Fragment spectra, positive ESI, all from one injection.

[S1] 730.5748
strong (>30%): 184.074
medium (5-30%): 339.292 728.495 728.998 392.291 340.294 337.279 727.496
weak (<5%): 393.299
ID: Composition C41H81NO7P+; not identified further. Retention 9.7 min.

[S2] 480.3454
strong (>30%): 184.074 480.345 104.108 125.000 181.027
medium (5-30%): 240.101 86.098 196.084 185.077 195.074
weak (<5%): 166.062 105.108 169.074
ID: Composition C24H51NO6P+; not identified further. Retention 7.2 min.

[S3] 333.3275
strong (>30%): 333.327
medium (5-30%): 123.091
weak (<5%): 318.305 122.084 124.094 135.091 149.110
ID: Peaks explained: 135.091 C8H11N2+, 123.091 C7H11N2+. Composition C22H41N2+; not identified further. Retention 10.6 min.
Chance of each structure for C22H41N2 [M]+: N,N-dimethyl-1-pentadecylpyridin-1-ium-4-amine, CCCCCCCCCCCCCCC[n+]1ccc(N(C)C)cc1: 0.30; none of these: 0.70

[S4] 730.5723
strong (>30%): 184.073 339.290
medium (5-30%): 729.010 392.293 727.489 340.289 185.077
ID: Main product ions: 392.293 C20H43NO4P+, 339.290 C21H39O3+, 184.073 C5H15NO4P+. Composition C41H81NO7P+; not identified further. Retention 9.8 min.

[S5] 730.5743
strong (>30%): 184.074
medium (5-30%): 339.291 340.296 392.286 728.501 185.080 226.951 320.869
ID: Composition C41H81NO7P+; not identified further. Retention 9.8 min.

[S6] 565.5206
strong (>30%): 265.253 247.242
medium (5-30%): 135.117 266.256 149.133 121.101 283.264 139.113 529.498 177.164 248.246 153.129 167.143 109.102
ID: Composition C36H69O4+; not identified further. Retention 9.0 min.

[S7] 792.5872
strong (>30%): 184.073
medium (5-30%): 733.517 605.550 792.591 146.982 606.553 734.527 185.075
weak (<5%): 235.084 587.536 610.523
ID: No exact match. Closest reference: PC 36:1 ([M+Na]+ 810.5983), shifted by -18.0106 (-H2O). (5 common, 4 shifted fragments) That gives C44H84NNaO7P+. The formula is firmer than the structure. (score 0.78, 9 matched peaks). Retention 9.8 min.

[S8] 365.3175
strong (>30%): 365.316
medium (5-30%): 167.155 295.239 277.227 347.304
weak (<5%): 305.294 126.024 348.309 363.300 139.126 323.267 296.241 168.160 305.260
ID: Fragments: 295.239 C17H31N2O2+, 277.227 C17H29N2O+, 167.155 C10H19N2+. Composition C22H41N2O2+; not identified further. Retention 7.1 min.

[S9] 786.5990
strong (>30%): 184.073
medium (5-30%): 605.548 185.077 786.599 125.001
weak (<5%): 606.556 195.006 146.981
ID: Fragment formulas: 605.548 C39H73O4+, 195.006 C5H8O6P+, 184.073 C5H15NO4P+. Composition C44H85NO8P+; not identified further. Retention 9.2 min.

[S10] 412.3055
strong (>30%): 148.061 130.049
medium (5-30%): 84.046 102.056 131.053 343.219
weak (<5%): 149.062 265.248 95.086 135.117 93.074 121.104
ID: Composition C23H42NO5+; not identified further. Another ion of the same compound would help confirm this. Retention 7.8 min.

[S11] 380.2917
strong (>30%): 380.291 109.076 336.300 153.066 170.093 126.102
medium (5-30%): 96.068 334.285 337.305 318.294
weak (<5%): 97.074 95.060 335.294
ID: Likely formula C21H37N3O3 ([M+H]+, ion C21H38N3O3+). Likely class: Carboxylic acids and derivatives. Retention 6.2 min.
Chance of each structure for C21H37N3O3 [M+H]+: CCCCCCCCCCCCCC(=O)NC(Cc1cncn1C)C(=O)O (in silico): 0.22; none of these: 0.78

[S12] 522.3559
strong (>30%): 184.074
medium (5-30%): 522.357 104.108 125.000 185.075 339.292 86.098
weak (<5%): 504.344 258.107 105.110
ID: Lipid: LPC 18:1 (C26H52NO7P, [M+H]+). Double-bond position and branching are not determined. Retention 7.2 min.

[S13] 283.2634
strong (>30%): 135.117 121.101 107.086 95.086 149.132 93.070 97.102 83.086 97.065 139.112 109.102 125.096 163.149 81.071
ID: Main product ions: 135.117 C10H15+, 121.101 C9H13+. Composition C18H35O2+; not identified further. Retention 7.7 min.

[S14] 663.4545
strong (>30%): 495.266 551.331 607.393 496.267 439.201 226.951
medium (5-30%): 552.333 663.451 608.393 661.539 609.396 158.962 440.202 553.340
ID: Assigned ions: 551.331 C34H48O4P+, 495.266 C30H40O4P+. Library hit: Tris(2,4-di-tert-butylphenyl)phosphate; C42H63O4P; [M+H]+; CC(C)(C)c1ccc(OP(=O)(Oc2ccc(C(C)(C)C)cc2C(C)(C)C)Oc2ccc(C(C)(C)C)cc2C(C)(C)C)c(C(C)(C)C)c1. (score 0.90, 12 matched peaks). Retention 11.7 min.

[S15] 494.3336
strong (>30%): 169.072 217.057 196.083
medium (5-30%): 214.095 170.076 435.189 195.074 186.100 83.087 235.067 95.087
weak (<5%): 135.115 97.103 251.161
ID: Unknown. Retention 6.6 min.

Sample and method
Source given for the study: food metagenome
Instrument: maXis
Extract: ethanol
Material: beef
Method: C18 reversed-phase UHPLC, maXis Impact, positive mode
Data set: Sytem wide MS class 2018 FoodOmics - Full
Tags: GFOP, MS course project, food, beverage, tomato, tea
